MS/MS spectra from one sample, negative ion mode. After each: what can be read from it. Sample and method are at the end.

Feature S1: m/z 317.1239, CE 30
57.0345(30.5) [C3H5O-];
59.0138(100.0) [C2H3O2-];
87.0088(30.2) [C3H3O3-];
95.8888(12.6);
97.0659(15.2) [C6H9O-];
99.0454(41.7) [C5H7O2-];
115.9207(13.3);
140.0709(12.2);
141.9261(13.0);
143.0714(18.5) [C7H11O3-];
217.0734(26.1);
234.9773(18.7);
235.9758(23.8);
265.7790(12.3)
Best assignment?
Composition C14H21O8-; not identified further. This ion alone may not settle the call. (p = 0.95). tR 88 s.

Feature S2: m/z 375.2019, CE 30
54.9137(16.6);
59.0138(100.0) [C2H3O2-];
87.0094(25.2) [C3H3O3-];
239.1560(15.1);
293.0703(29.0)
Best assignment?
Composition C18H31O8-; not identified further. (p = 0.98). tR 88 s.

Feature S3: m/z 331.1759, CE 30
59.0139(100.0) [C2H3O2-];
87.0087(19.4) [C3H3O3-];
117.9217(10.1);
271.1166(23.0);
331.1784(27.1) [C16H27O7- precursor]
Identity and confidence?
Composition C16H27O7-; not identified further. (p = 0.98). tR 88 s.

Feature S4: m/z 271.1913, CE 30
59.0139(59.2) [C2H3O2-];
61.0657(50.5) [C3H9O-];
87.0084(52.2) [C3H3O3-];
183.1009(52.2);
227.1291(58.3) [C12H19O4- (loss of C3H8)];
271.1918(100.0) [C15H27O4- precursor]
What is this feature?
Composition C15H27O4-; not identified further. (p = 0.92). tR 88 s.

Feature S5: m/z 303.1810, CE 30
59.0139(100.0) [C2H3O2-];
73.0296(27.3) [C3H5O2-];
87.0085(42.7) [C3H3O3-];
130.8773(30.8)
What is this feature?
Composition C15H27O6-; not identified further. (p = 0.94). tR 89 s.

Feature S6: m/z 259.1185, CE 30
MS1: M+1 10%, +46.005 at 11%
59.0139(51.6) [C2H3O2-];
87.0085(100.0) [C3H3O3-];
108.9183(22.8);
111.0812(26.7) [C7H11O-];
259.1191(92.4) [C12H19O6- precursor]
Identity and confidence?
Composition C12H19O6-; not identified further. (p = 0.96). tR 89 s.
Candidates for C12H20O6 [M-H]-, with the chance of each: 8-[(2S,4S)-2,4-dihydroxy-3-oxooxolan-2-yl]octanoic acid, O=C(O)CCCCCCCC1(O)OCC(O)C1=O: 17%; OC(=C1CCCCC1)C(O)C1OC(O)C(O)C1O: 3%; something else: 80%

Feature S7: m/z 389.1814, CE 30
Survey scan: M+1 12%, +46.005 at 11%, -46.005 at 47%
59.0138(100.0) [C2H3O2-];
87.0089(19.9) [C3H3O3-];
129.8344(12.3)
Identity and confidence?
Composition C18H29O9-; not identified further. (p = 0.97). tR 89 s.

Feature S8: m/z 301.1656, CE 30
59.0138(100.0) [C2H3O2-];
67.9450(17.5);
87.0089(28.5) [C3H3O3-];
185.0843(17.9);
284.9945(41.3);
301.1665(32.3) [C15H25O6- precursor]
What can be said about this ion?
Composition C15H25O6-; not identified further. (p = 0.93). tR 90 s.

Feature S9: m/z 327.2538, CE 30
54.9657(31.5);
59.0137(68.1) [C2H3O2-];
113.0611(35.3) [C6H9O2-];
206.0886(25.9);
312.8619(22.1);
327.2542(100.0) [C19H35O4- precursor]
Annotation?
Composition C19H35O4-; not identified further. (p = 0.91). tR 90 s.

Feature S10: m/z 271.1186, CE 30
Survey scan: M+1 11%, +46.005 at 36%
57.0345(20.7) [C3H5O-];
59.0138(32.6) [C2H3O2-];
71.0140(6.0) [C3H3O2-];
73.0293(17.4) [C3H5O2-];
85.0297(5.2) [C4H5O2-];
87.0086(46.6) [C3H3O3-];
87.0451(5.0) [C4H7O2-];
97.0296(5.9) [C5H5O2-];
97.0657(19.1) [C6H9O-];
99.0451(14.0) [C5H7O2-];
101.0247(4.6) [C4H5O3-];
111.0452(8.5) [C6H7O2-];
113.0246(6.1) [C5H5O3-];
113.0609(8.2) [C6H9O2-];
123.0820(5.6) [C8H11O-];
125.0610(4.9) [C7H9O2-];
127.0407(6.8) [C6H7O3-];
129.0555(8.4) [C6H9O3-];
137.0977(5.8) [C9H13O-];
139.0762(9.0) [C8H11O2-];
143.0716(6.8) [C7H11O3-];
151.0766(5.7) [C9H11O2-];
155.0717(8.0) [C8H11O3-];
169.0875(4.9) [C9H13O3-];
173.0454(9.6) [C7H9O5- (loss of C6H10O)];
183.1027(31.3) [C10H15O3- (loss of C3H4O3)];
197.0832(4.6);
209.1176(8.2) [C12H17O3- (loss of CH2O3)];
211.9188(11.9);
213.1490(14.1);
225.1855(10.3);
227.1289(21.8) [C12H19O4- (loss of CO2)];
229.9306(16.7);
253.1111(9.5);
253.1793(10.9);
271.1195(100.0) [C13H19O6- precursor]
What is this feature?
Composition C13H19O6-; not identified further. (p = 0.97). tR 91 s.

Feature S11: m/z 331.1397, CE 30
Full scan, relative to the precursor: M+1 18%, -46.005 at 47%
59.0138(100.0) [C2H3O2-];
87.0091(11.7) [C3H3O3-];
113.0605(10.5) [C6H9O2-];
137.0839(9.9);
138.9896(9.9);
143.0354(9.5) [C6H7O4-];
271.1195(18.1) [C13H19O6- (loss of C2H4O2)]
What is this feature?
Composition C15H23O8-; not identified further. (p = 0.99). tR 91 s.

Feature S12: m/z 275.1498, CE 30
59.0138(67.0) [C2H3O2-];
87.0085(50.5) [C3H3O3-];
95.8867(46.2);
143.0715(61.6) [C7H11O3-];
275.1510(100.0) [C13H23O6- precursor]
What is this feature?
Composition C13H23O6-; not identified further. (p = 0.90). tR 91 s.

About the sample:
Acquired on: Thermo Orbitrap ID-X Tribrid
Sample: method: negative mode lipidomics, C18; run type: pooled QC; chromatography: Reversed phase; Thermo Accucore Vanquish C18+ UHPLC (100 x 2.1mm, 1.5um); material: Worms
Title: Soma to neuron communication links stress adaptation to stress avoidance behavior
